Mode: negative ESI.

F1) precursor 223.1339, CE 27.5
59.0138 3 C2H3O2- (C11H16O lost)
69.0346 7 C4H5O- (C9H14O2 lost)
108.0581 1
109.0655 2 C7H9O- (C6H10O2 lost)
167.1077 13 C10H15O2- (C3H4O lost)
179.1078 6 C11H15O2- (C2H4O lost)
179.1438 12 C12H19O- (CO2 lost)
195.1391 32 C12H19O2- (CO lost)
205.1234 20 C13H17O2- (H2O lost)
223.1339 100 precursor
What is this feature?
The ion is C13H19O3-. Class: Fatty Acyls. (p = 1.00).

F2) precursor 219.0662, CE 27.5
73.0295 28 C3H5O2- (C9H6O2 lost)
88.0404 10
97.0294 8 C5H5O2- (C7H6O2 lost)
111.0089 12 C5H3O3- (C7H8O lost)
125.0245 18 C6H5O3- (C6H6O lost)
149.0609 12 C9H9O2- (C3H2O2 lost)
159.0451 9 C10H7O2- (C2H4O2 lost)
169.0143 12
177.0556 26 C10H9O3- (C2H2O lost)
219.0663 100 precursor
Best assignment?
The ion is C12H11O4-. (p = 1.00).

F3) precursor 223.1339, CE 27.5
59.0138 8 C2H3O2- (C11H16O lost)
69.0346 7 C4H5O- (C9H14O2 lost)
71.0500 2 C4H7O- (C9H12O2 lost)
135.1174 3 C10H15- (C3H4O3 lost)
167.1072 14 C10H15O2- (C3H4O lost)
179.1079 3 C11H15O2- (C2H4O lost)
179.1441 14 C12H19O- (CO2 lost)
195.1391 34 C12H19O2- (CO lost)
205.1237 28 C13H17O2- (H2O lost)
223.1339 100 precursor
What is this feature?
The ion is C13H19O3-. Class: Fatty Acyls. (p = 1.00).

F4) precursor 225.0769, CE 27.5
121.0294 13 C7H5O2- (C4H8O3 lost)
166.0635 100 C9H10O3-•
181.0870 7 C10H13O3- (CO2 lost)
210.0536 25 C10H10O5-•
225.0769 47 precursor
Which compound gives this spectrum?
The ion is C11H13O5-. Class: Benzene and substituted derivatives. (p = 1.00).

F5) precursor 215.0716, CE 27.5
156.0579 9
159.0452 11 C10H7O2- (C3H4O lost)
171.0816 100 C12H11O- (CO2 lost)
189.0922 54
215.0717 43 precursor
Which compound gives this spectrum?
Likely formula C13H12O3 ([M-H]-, ion C13H11O3-). (p = 0.94).
Structure candidates for C13H12O3 [M-H]-, most likely first: 3-Methoxy-5-Methyl-1-Naphthoic Acid, COc1cc(C(=O)O)c2cccc(C)c2c1 0.42; something else 0.58

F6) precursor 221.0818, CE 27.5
59.0138 3
122.0374 4
166.0635 2
167.0714 100 C9H11O3- (C3H2O lost)
193.0872 17 C11H13O3- (CO lost)
221.0817 10 precursor
Annotation?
Likely formula C12H14O4 ([M-H]-, ion C12H13O4-). (p = 0.88).

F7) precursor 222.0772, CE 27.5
58.0298 35 C2H4NO- (C9H8O3 lost)
72.9931 100 C2HO3- (C9H11NO lost)
119.0498 12 C8H7O- (C3H5NO3 lost)
134.0610 17 C8H8NO- (C3H4O3 lost)
148.0769 26 C9H10NO- (C2H2O3 lost)
162.0560 9 C9H8NO2- (C2H4O2 lost)
176.0718 53 C10H10NO2- (CH2O2 lost)
180.0670 35 C9H10NO3- (C2H2O lost)
204.0667 19 C11H10NO3- (H2O lost)
222.0771 97 precursor
Which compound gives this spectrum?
The ion is C11H12NO4-. Class: Benzene and substituted derivatives. (p = 1.00).

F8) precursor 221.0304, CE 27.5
55.0188 30 C3H3O- (C4H6O7 lost)
59.0138 100 C2H3O2- (C5H6O6 lost)
72.9930 16 C2HO3- (C5H8O5 lost)
73.0294 46 C3H5O2- (C4H4O6 lost)
83.0139 90 C4H3O2- (C3H6O6 lost)
99.0089 31 C4H3O3- (C3H6O5 lost)
101.0245 35 C4H5O3- (C3H4O5 lost)
103.0038 14 C3H3O4- (C4H6O4 lost)
117.0190 18 C4H5O4- (C3H4O4 lost)
177.0194 20
What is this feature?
Likely formula C7H10O8 ([M-H]-, ion C7H9O8-). (p = 0.98).
Structure candidates for C7H10O8 [M-H]-, most likely first: COC(=O)C(O)C(O)(CC(=O)O)C(=O)O (in silico) 0.04; 2-hydroxy-1-methoxypropane-1,2,3-tricarboxylic acid, COC(C(=O)O)C(O)(CC(=O)O)C(=O)O 0.04; COC(=O)C(C(=O)O)C(O)C(O)C(=O)O (in silico) 0.03; something else 0.89

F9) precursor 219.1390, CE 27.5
146.1404 1
157.1021 5 C12H13- (C2H6O2 lost)
203.1080 14 C13H15O2- (CH4 lost)
219.1391 100 precursor
What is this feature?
Likely formula C14H20O2 ([M-H]-, ion C14H19O2-). (p = 0.98).
Structure candidates for C14H20O2 [M-H]-, most likely first: 2,6-Di-tert-butyl-1,4-benzoquinone, CC(C)(C)C1=CC(=O)C=C(C(C)(C)C)C1=O 0.34; something else 0.66

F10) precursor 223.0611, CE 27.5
121.0295 11 C7H5O2- (C4H6O3 lost)
135.0451 4 C8H7O2- (C3H4O3 lost)
147.0453 6
149.0244 100 C8H5O3- (C3H6O2 lost)
163.0399 7 C9H7O3- coumarate
164.0479 70 C9H8O3-•
179.0715 8 C10H11O3- (CO2 lost)
193.0141 21 C9H5O5- (C2H6 lost)
208.0379 39 C10H8O5-•
223.0612 29 precursor
What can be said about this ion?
[M-H]-, C11H12O5, COc1cc(C=CC(=O)O)cc(OC)c1O, Sinapic acid [level 2]. Class: Phenylpropanoids and polyketides / Cinnamic acids and derivatives. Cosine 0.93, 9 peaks.

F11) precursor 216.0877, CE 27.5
72.9930 5 C2HO3- (C7H13NO2 lost)
73.0295 100 C3H5O2- (C6H9NO3 lost)
100.0042 13 C3H2NO3- (C6H12O2 lost)
155.1078 3
189.0769 45 C8H13O5- (HCN lost)
198.1135 3
What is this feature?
Likely formula C9H15NO5 ([M-H]-, ion C9H14NO5-). (p = 0.85).

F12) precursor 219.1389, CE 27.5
111.0452 3 C6H7O2- (C8H12 lost)
125.0607 1
138.9879 1
148.0530 1
161.0971 4 C11H13O- (C3H6O lost)
163.0766 3 C10H11O2- (C4H8 lost)
201.1286 13 C14H17O- (H2O lost)
203.1074 3 C13H15O2- (CH4 lost)
204.1157 32 C13H16O2-•
219.1390 100 precursor
What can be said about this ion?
Likely formula C14H20O2 ([M-H]-, ion C14H19O2-). (p = 0.97).
Structure candidates for C14H20O2 [M-H]-, most likely first: CC1=C2C(CC1=O)CC1(O)CCC(C)(C)C21 0.18; CC1(C)CCC=CC2=C(O)C(=O)CCC21C 0.06; CC1=CC(=O)C2(C)CC(C)=C(C)CC2C1O 0.05; something else 0.71

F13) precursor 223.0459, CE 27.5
57.0345 14 C3H5O- (C4H6O7 lost)
71.0138 11 C3H3O2- (C4H8O6 lost)
84.0216 17
85.0295 100 C4H5O2- (C3H6O6 lost)
99.0452 11 C5H7O2- (C2H4O6 lost)
111.0090 14 C5H3O3- (C2H8O5 lost)
125.0243 14 C6H5O3- (CH6O5 lost)
129.0195 37 C5H5O4- (C2H6O4 lost)
205.0354 28 C7H9O7- (H2O lost)
223.0458 41 precursor
Best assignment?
Likely formula C7H12O8 ([M-H]-, ion C7H11O8-). Class: Organooxygen compounds. (p = 0.99).
Structure candidates for C7H12O8 [M-H]-, most likely first: 2,3,5-trihydroxy-4-methoxyhexanedioic acid, COC(C(O)C(=O)O)C(O)C(O)C(=O)O 0.40; 2,3,5,6-tetrahydroxyheptanedioic acid, O=C(O)C(O)C(O)CC(O)C(O)C(=O)O 0.05; 2,3,4,5-tetrahydroxy-3-methylhexanedioic acid, CC(O)(C(O)C(=O)O)C(O)C(O)C(=O)O 0.04; 2,3,4,5-tetrahydroxy-2-methylhexanedioic acid, CC(O)(C(=O)O)C(O)C(O)C(O)C(=O)O 0.03; something else 0.48

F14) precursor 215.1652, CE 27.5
57.0344 1 C3H5O- (C9H18O2 lost)
139.1131 4 C9H15O- (C3H8O2 lost)
169.1599 3 C11H21O- (CH2O2 lost)
183.1023 2
197.1545 2 C12H21O2- (H2O lost)
213.1499 2
215.1652 100 precursor
Which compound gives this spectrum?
The ion is C12H23O3-. (p = 1.00).

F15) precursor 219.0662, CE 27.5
59.0139 29 C2H3O2- (C10H8O2 lost)
132.0220 8
147.0455 8 C9H7O2- (C3H4O2 lost)
148.0168 7
159.0452 100 C10H7O2- (C2H4O2 lost)
160.0531 58 C10H8O2-•
174.0323 7
175.0400 27 C10H7O3- (C2H4O lost)
175.0763 25 C11H11O2- (CO2 lost)
219.0663 42 precursor
What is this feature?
The ion is C12H11O4-. Class: Benzofurans. (p = 1.00).

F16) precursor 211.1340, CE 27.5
66.9079 1
84.0295 1
90.0430 1
125.0974 3 C8H13O- (C4H6O2 lost)
167.1435 13 C11H19O- (CO2 lost)
175.1920 1
183.1389 2 C11H19O2- (CO lost)
211.1342 100 precursor
Annotation?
Likely formula C12H20O3 ([M-H]-, ion C12H19O3-). (p = 0.99).

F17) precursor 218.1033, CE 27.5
71.0139 10 C3H3O2- (C6H13NO3 lost)
71.0502 11 C4H7O- (C5H9NO4 lost)
88.0404 100 C3H6NO2- (C6H10O3 lost)
99.0450 3 C5H7O2- (C4H9NO3 lost)
146.0824 65 C6H12NO3- (C3H4O2 lost)
218.1035 29 precursor
Identity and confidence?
[M-H]- of pantothenic acid (C9H17NO5); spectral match. CC(C)(CO)C(O)C(=O)NCCC(=O)O Stereochemistry is not determined. Class: Organic oxygen compounds > Organooxygen compounds. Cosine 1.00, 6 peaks.

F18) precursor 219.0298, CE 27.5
131.0501 5 C9H7O- (C2O4 lost)
133.0295 6 C8H5O2- (C3H2O3 lost)
135.0452 2 C8H7O2- (C3O3 lost)
151.0399 3
160.0892 7
175.0400 24 C10H7O3- (CO2 lost)
175.1123 3
177.0193 18 C9H5O4- (C2H2O lost)
191.0129 1
219.0299 100 precursor
What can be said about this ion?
Likely formula C11H8O5 ([M-H]-, ion C11H7O5-). (p = 1.00).
Structure candidates for C11H8O5 [M-H]-, most likely first: AGI-7, CC(=O)c1coc(=O)c2c(O)cc(O)cc12 0.26; 3-acetyl-5,7-dihydroxychromen-2-one, CC(=O)c1cc2c(O)cc(O)cc2oc1=O 0.19; 3-acetyl-4,7-dihydroxychromen-2-one, CC(=O)c1c(O)c2ccc(O)cc2oc1=O 0.03; CC(=O)c1cc2cc(O)cc(O)c2c(=O)o1 (in silico) 0.03; something else 0.49

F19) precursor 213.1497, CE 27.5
71.0502 3 C4H7O- (C8H14O2 lost)
91.0188 1
127.1130 1 C8H15O- (C4H6O2 lost)
135.0088 1
153.0194 1
167.1448 1 C11H19O- (CH2O2 lost)
169.1232 2 C10H17O2- (C2H4O lost)
169.1595 1 C11H21O- (CO2 lost)
195.1388 3 C12H19O2- (H2O lost)
213.1498 100 precursor
What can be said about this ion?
The ion is C12H21O3-. (p = 1.00).

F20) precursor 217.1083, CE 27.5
59.0138 7 C2H3O2- (C8H14O3 lost)
73.0294 23 C3H5O2- (C7H12O3 lost)
97.0659 9 C6H9O- (C4H8O4 lost)
125.0606 9 C7H9O2- (C3H8O3 lost)
139.0765 5 C8H11O2- (C2H6O3 lost)
143.0714 100 C7H11O3- (C3H6O2 lost)
155.1078 26 C9H15O2- (CH2O3 lost)
157.0871 44 C8H13O3- (C2H4O2 lost)
199.0976 4 C10H15O4- (H2O lost)
217.1078 34 precursor
What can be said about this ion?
The ion is C10H17O5-. (p = 1.00).

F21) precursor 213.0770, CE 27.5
81.0345 3
81.0710 65 C6H9- (C4H4O5 lost)
125.0608 26 C7H9O2- (C3H4O3 lost)
151.0765 3
169.0870 100 C9H13O3- (CO2 lost)
213.0774 10 precursor
What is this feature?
The ion is C10H13O5-. (p = 0.99).

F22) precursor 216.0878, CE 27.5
71.0137 2
72.9931 3
73.0295 100 C3H5O2- (C6H9NO3 lost)
100.0040 8 C3H2NO3- (C6H12O2 lost)
189.0770 39 C8H13O5- (HCN lost)
Best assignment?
Likely formula C9H15NO5 ([M-H]-, ion C9H14NO5-). (p = 0.85).

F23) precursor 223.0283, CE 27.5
59.0137 1 C2H3O2- (C5H8O4S lost)
74.9906 5 C2H3OS- (C5H8O5 lost)
93.0012 2 C2H5O2S- (C5H6O4 lost)
149.0098 4 C4H5O6- (C3H6S lost)
181.0525 1
196.0636 1
206.9972 2 C6H7O6S- (CH4 lost)
223.0284 100 precursor
What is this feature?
Formula only (level 4): C7H12O6S, [M-H]-.

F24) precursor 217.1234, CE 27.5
59.0139 7 C2H3O2- (C12H14 lost)
147.0817 2 C10H11O- (C4H6O lost)
149.0977 2 C10H13O- (C4H4O lost)
171.1180 4 C13H15- (CH2O2 lost)
173.0970 4 C12H13O- (C2H4O lost)
173.1336 19 C13H17- (CO2 lost)
174.9922 3
175.1120 1
187.1129 17 C13H15O- (CH2O lost)
217.1234 100 precursor
Best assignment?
The ion is C14H17O2-. (p = 1.00).

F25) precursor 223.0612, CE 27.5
108.0216 3
119.0502 34 C8H7O- (C3H4O4 lost)
135.0453 4 C8H7O2- (C3H4O3 lost)
135.0815 2
147.0452 100 C9H7O2- (C2H4O3 lost)
164.0478 20 C9H8O3-•
179.0714 48 C10H11O3- (CO2 lost)
196.0382 3
223.0614 15 precursor
What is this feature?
Likely formula C11H12O5 ([M-H]-, ion C11H11O5-). (p = 0.99).
Structure candidates for C11H12O5 [M-H]-, most likely first: 2-(4-hydroxy-3-methoxycarbonylphenyl)propanoic acid, COC(=O)c1cc(C(C)C(=O)O)ccc1O 0.23; 3-methoxycarbonyl-4-(5-methylfuran-2-yl)but-3-enoic acid, COC(=O)C(=Cc1ccc(C)o1)CC(=O)O 0.06; 2-(4-hydroxyphenyl)-3-methoxy-2-methyl-3-oxopropanoic acid, COC(=O)C(C)(C(=O)O)c1ccc(O)cc1 0.06; Novae-zelandin B, COc1cc(=O)oc(C)c1CC=CC(=O)O 0.04; something else 0.61

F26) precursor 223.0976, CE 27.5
109.0660 13 C7H9O- (C5H6O3 lost)
121.0296 24 C7H5O2- (C5H10O2 lost)
136.0531 16 C8H8O2-•
138.0325 10 C7H6O3-•
153.0557 31 C8H9O3- (C4H6O lost)
164.0842 13 C10H12O2-•
165.0556 11 C9H9O3- (C3H6O lost)
167.0712 18 C9H11O3- (C3H4O lost)
208.0740 11 C11H12O4-•
223.0975 100 precursor
What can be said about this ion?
The ion is C12H15O4-. (p = 1.00).

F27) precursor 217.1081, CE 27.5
73.0294 23 C3H5O2- (C7H12O3 lost)
97.0657 5 C6H9O- (C4H8O4 lost)
125.0608 10 C7H9O2- (C3H8O3 lost)
143.0714 100 C7H11O3- (C3H6O2 lost)
155.1078 28 C9H15O2- (CH2O3 lost)
199.0975 3
217.1081 28 precursor
Identity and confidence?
The ion is C10H17O5-. (p = 1.00).

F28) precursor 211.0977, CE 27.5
61.8968 2
131.9342 2
167.1078 100 C10H15O2- (CO2 lost)
211.0968 20 precursor
What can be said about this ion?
Likely formula C11H16O4 ([M-H]-, ion C11H15O4-). (p = 0.94).

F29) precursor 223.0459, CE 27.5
57.0345 15 C3H5O- (C4H6O7 lost)
71.0138 11 C3H3O2- (C4H8O6 lost)
84.0217 22
85.0295 100 C4H5O2- (C3H6O6 lost)
99.0451 18 C5H7O2- (C2H4O6 lost)
111.0089 19 C5H3O3- (C2H8O5 lost)
129.0194 27 C5H5O4- (C2H6O4 lost)
161.0456 14 C6H9O5- (CH2O3 lost)
205.0355 28 C7H9O7- (H2O lost)
223.0463 39 precursor
Which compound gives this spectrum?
Likely formula C7H12O8 ([M-H]-, ion C7H11O8-). Class: Organooxygen compounds. (p = 0.98).
Structure candidates for C7H12O8 [M-H]-, most likely first: 2,3,5-trihydroxy-4-methoxyhexanedioic acid, COC(C(O)C(=O)O)C(O)C(O)C(=O)O 0.40; 2,3,5,6-tetrahydroxyheptanedioic acid, O=C(O)C(O)C(O)CC(O)C(O)C(=O)O 0.05; 2,3,4,5-tetrahydroxy-3-methylhexanedioic acid, CC(O)(C(O)C(=O)O)C(O)C(O)C(=O)O 0.04; 2,3,4,5-tetrahydroxy-2-methylhexanedioic acid, CC(O)(C(=O)O)C(O)C(O)C(O)C(=O)O 0.03; something else 0.48

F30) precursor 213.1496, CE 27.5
57.0345 5 C3H5O- (C9H16O2 lost)
101.0244 70 C4H5O3- (C8H16 lost)
167.1440 4 C11H19O- (CH2O2 lost)
169.1596 1
195.1393 16 C12H19O2- (H2O lost)
211.1339 2
213.1498 100 precursor
What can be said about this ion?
The ion is C12H21O3-. Class: Fatty Acyls. (p = 1.00).

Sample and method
Species named by the depositors: Taxus wallichiana var. chinensis
Mass spectrometer: Q Exactive
Data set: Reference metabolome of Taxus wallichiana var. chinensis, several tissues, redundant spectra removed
